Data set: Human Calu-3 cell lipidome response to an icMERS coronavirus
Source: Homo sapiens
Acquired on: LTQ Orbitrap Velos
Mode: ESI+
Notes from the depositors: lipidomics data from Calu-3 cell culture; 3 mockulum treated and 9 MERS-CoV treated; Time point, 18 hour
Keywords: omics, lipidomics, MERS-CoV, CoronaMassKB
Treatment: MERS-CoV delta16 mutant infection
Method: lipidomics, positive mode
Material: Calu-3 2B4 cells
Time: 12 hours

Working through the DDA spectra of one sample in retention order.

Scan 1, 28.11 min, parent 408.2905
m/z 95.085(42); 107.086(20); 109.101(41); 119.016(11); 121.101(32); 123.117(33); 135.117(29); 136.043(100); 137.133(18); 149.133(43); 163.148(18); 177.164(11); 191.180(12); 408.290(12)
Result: C24H42NO2S+; most likely C24H41NO2S as [M+H]+. No structure assigned. Class: Prenol lipids.
Ranked candidates for C24H41NO2S [M+H]+: 33% COC(=O)C(N)CSCC=C(C)CCC=C(C)CCC=C(C)CCC=C(C)C; 5% COC(=O)C(CS)NCC=C(C)CCC=C(C)CCC=C(C)CCC=C(C)C; 3% COC(=O)C(N)CSC(C=C(C)CCC=C(C)C)CC=C(C)CCC=C(C)C; 59% none of these
Annotated peaks: m/z 95.085 C7H11+; m/z 107.086 C8H11+; m/z 109.101 C8H13+; m/z 119.016 C4H7O2S+; m/z 121.101 C9H13+; m/z 123.117 C9H15+; m/z 135.117 C10H15+; m/z 136.043 C4H10NO2S+; m/z 137.133 C10H17+; m/z 149.133 C11H17+; m/z 163.148 C12H19+; m/z 177.164 C13H21+; m/z 191.180 C14H23+; m/z 408.290 C24H42NO2S+ precursor

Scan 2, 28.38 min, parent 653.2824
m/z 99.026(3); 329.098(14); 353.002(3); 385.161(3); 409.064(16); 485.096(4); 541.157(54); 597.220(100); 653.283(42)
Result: Formula only (level 4): C36H39F3N2O6, [M+H]+.
Annotated peaks: m/z 541.157 C28H24F3N2O6+; m/z 597.220 C32H32F3N2O6+ (loss of C4H8); m/z 653.283 C36H40F3N2O6+ precursor

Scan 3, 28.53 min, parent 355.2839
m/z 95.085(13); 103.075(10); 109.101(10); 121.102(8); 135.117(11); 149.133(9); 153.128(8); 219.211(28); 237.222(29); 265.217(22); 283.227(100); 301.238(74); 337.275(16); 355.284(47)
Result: The ion is C21H39O4+.
Ranked candidates for C21H38O4 [M+H]+: 25% 1,6-dioxacyclotricosane-7,23-dione, O=C1CCCCCCCCCCCCCCCC(=O)OCCCCO1; 75% none of these
Annotated peaks: m/z 95.085 C7H11+; m/z 103.075 C5H11O2+; m/z 109.101 C8H13+; m/z 121.102 C9H13+; m/z 135.117 C10H15+; m/z 149.133 C11H17+; m/z 153.128 C10H17O+; m/z 219.211 C16H27+; m/z 237.222 C16H29O+; m/z 265.217 C17H29O2+ (loss of C4H10O2); m/z 283.227 C17H31O3+ (loss of C4H8O); m/z 301.238 C17H33O4+ (loss of C4H6); m/z 337.275 C21H37O3+ (loss of H2O); m/z 355.284 C21H39O4+ precursor

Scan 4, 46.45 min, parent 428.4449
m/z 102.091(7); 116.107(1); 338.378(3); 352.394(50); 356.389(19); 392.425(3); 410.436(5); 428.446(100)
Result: The ion is C27H58NO2+.
Annotated peaks: m/z 102.091 C5H12NO+; m/z 338.378 C23H48N+ (loss of C4H10O2); m/z 352.394 C24H50N+ (loss of C3H8O2); m/z 356.389 C23H50NO+ (loss of C4H8O); m/z 392.425 C27H54N+ (loss of 2 H2O); m/z 410.436 C27H56NO+ (loss of H2O); m/z 428.446 C27H58NO2+ precursor

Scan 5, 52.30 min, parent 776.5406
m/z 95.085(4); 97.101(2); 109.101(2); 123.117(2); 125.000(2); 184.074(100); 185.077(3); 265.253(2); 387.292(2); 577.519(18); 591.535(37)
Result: [M+H]+ of PS 35:1, C41H78NO10P (rule-based lipid annotation).
Annotated peaks: m/z 577.519 C37H69O4+; m/z 591.535 C38H71O4+

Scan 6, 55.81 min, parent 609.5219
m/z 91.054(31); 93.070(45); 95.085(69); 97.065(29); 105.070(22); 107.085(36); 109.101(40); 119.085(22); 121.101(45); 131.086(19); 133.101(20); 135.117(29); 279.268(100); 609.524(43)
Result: Level 4: C41H68O3 | [M+H]+.
Annotated peaks: m/z 91.054 C7H7+; m/z 93.070 C7H9+; m/z 95.085 C7H11+; m/z 97.065 C6H9O+; m/z 105.070 C8H9+; m/z 107.085 C8H11+; m/z 109.101 C8H13+; m/z 119.085 C9H11+; m/z 121.101 C9H13+; m/z 131.086 C10H11+; m/z 133.101 C10H13+; m/z 135.117 C10H15+; m/z 279.268 C19H35O+; m/z 609.524 C41H69O3+ precursor

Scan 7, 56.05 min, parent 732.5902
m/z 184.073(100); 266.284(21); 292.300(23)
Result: [M+H]+ of PC O-33:1, C41H82NO7P (rule-based lipid annotation).
Annotated peaks: m/z 184.073 C5H15NO4P+; m/z 266.284 C18H36N+; m/z 292.300 C20H38N+

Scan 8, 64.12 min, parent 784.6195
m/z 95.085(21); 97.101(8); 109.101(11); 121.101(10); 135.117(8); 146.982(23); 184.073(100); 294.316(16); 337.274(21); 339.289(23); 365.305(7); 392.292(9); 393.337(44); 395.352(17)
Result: The ion is C45H87NO7P+.
Annotated peaks: m/z 95.085 C7H11+; m/z 97.101 C7H13+; m/z 109.101 C8H13+; m/z 121.101 C9H13+; m/z 135.117 C10H15+; m/z 184.073 C5H15NO4P+; m/z 294.316 C20H40N+; m/z 337.274 C21H37O3+; m/z 339.289 C21H39O3+; m/z 365.305 C23H41O3+; m/z 392.292 C20H43NO4P+; m/z 393.337 C25H45O3+; m/z 395.352 C25H47O3+

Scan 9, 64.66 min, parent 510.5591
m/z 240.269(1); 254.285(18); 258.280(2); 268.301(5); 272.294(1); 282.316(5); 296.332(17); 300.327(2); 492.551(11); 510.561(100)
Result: C34H72NO+; most likely C34H71NO as [M+H]+. No structure assigned. Class: Organonitrogen compounds.
Annotated peaks: m/z 254.285 C17H36N+; m/z 258.280 C16H36NO+; m/z 268.301 C18H38N+; m/z 282.316 C19H40N+; m/z 296.332 C20H42N+; m/z 300.327 C19H42NO+; m/z 492.551 C34H70N+ (loss of H2O); m/z 510.561 C34H72NO+ precursor

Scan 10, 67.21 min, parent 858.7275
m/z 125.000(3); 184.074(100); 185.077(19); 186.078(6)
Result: Level 3: PC O-42:1 | C50H100NO7P | [M+H]+.
Annotated peaks: m/z 184.074 C5H15NO4P+

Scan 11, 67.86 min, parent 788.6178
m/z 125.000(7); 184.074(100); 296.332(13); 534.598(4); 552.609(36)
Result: PC 36:1, C44H86NO8P, [M+H]+; phosphatidylcholine by its class-specific fragments. Only the total of carbons and double bonds is known.
Annotated peaks: m/z 125.000 C2H6O4P+; m/z 184.074 C5H15NO4P+; m/z 296.332 C20H42N+; m/z 552.609 C37H78NO+

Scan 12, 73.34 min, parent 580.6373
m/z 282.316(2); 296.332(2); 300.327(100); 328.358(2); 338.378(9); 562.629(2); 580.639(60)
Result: Best ion formula, uncertain: C39H82NO+. Class: Organonitrogen compounds.
Annotated peaks: m/z 300.327 C19H42NO+; m/z 338.378 C23H48N+; m/z 580.639 C39H82NO+ precursor
